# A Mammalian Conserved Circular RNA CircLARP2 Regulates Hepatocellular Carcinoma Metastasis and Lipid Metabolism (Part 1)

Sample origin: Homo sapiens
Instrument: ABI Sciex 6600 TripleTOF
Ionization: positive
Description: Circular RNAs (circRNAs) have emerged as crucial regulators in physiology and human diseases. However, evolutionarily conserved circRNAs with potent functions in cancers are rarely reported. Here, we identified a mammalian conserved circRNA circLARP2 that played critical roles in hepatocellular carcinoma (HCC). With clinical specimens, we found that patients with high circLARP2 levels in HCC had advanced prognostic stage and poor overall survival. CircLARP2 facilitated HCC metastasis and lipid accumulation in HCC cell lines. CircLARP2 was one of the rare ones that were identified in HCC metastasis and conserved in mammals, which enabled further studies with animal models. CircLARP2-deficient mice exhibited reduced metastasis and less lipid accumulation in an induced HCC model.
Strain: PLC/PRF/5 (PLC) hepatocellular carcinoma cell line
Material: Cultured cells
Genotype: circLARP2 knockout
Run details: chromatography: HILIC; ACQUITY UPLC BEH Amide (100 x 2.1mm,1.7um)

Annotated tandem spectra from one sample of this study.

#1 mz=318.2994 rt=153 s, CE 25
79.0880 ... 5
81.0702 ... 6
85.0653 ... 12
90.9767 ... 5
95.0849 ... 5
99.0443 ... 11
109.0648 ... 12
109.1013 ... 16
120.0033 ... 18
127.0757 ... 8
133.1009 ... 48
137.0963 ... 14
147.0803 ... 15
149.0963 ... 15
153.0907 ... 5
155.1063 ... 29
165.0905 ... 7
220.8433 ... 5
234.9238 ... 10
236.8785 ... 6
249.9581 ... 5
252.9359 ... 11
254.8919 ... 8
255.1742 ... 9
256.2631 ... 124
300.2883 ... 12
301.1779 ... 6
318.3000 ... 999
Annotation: C18H40NO3+; most likely C18H39NO3 as [M+H]+. No structure assigned. Estimated probability 0.80.

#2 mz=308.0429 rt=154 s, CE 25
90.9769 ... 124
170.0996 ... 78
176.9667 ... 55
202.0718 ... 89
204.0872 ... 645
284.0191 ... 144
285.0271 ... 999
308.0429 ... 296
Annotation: Not annotated.

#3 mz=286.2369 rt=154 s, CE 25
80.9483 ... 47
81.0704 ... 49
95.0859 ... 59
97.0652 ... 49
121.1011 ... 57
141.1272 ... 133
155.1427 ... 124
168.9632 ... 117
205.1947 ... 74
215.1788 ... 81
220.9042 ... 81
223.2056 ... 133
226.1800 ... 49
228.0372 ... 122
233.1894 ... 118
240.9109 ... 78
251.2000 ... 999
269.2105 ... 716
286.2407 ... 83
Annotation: C16H32NO3+; most likely C16H28O3 as [M+NH4]+. No structure assigned. Estimated probability 0.83.

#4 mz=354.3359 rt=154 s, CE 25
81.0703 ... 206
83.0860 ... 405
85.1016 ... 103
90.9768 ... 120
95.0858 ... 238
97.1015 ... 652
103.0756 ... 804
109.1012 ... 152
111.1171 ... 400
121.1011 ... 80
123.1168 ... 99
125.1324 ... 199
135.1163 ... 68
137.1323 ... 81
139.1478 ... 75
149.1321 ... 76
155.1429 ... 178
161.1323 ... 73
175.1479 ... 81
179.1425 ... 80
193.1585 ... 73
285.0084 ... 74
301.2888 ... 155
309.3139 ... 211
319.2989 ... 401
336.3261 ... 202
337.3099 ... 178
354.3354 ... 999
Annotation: Ion formula C22H44NO2+; adduct and structure open. Estimated probability 0.96.

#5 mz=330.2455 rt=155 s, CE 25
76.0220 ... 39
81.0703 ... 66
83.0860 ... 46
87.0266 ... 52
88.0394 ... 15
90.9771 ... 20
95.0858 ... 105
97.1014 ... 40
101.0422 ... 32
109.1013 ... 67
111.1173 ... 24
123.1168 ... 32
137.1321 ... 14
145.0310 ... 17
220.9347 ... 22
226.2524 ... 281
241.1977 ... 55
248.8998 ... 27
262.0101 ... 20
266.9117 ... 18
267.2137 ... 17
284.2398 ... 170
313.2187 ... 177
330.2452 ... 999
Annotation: C18H36NO2S+; most likely C18H35NO2S as [M+H]+. No structure assigned. Likely class: Carboxylic acids and derivatives. Estimated probability 0.93.
Ranked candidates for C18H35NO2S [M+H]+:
CCCCCCCCCCCCCCC1NC(C(=O)O)CS1 (in silico) 0.20
other 0.80

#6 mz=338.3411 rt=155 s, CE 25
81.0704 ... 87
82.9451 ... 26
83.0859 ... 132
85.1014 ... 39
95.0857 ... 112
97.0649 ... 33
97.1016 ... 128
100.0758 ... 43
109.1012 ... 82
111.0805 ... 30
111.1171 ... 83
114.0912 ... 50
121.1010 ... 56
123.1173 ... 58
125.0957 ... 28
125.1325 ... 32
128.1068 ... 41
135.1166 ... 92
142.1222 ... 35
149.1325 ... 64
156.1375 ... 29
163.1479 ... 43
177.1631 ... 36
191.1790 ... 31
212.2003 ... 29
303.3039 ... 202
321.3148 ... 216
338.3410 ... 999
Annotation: Main product ions: 321.3148 C22H41O+, 303.3039 C22H39+, 135.1166 C10H15+, 97.1016 C7H13+, 95.0857 C7H11+, 83.0859 C6H11+. C22H44NO+; most likely C22H43NO as [M+H]+. No structure assigned. Estimated probability 0.96.

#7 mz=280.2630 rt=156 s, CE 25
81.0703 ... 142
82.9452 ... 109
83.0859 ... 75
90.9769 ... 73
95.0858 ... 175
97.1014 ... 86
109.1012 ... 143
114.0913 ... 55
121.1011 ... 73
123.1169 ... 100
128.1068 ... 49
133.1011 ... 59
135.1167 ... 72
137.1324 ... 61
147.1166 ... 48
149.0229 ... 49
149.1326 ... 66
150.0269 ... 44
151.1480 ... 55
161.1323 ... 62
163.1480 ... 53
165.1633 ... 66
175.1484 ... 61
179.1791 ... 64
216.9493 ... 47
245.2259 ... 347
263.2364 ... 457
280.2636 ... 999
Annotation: Ion formula C18H34NO+; adduct and structure open. Estimated probability 1.00.

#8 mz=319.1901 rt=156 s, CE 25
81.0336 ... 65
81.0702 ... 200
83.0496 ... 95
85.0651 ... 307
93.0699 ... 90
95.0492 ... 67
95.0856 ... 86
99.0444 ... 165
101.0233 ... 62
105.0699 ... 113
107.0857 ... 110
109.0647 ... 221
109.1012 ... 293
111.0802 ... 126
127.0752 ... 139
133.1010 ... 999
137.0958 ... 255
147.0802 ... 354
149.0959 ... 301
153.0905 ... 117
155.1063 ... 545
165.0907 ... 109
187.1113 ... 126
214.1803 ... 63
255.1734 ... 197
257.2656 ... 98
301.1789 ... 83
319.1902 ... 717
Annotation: Fragment formulas: 155.1063 C9H15O2+, 149.0959 C10H13O+, 147.0802 C10H11O+, 133.1010 C10H13+, 109.1012 C8H13+, 85.0651 C5H9O+. Ion formula C19H27O4+; adduct and structure open. Estimated probability 0.96.
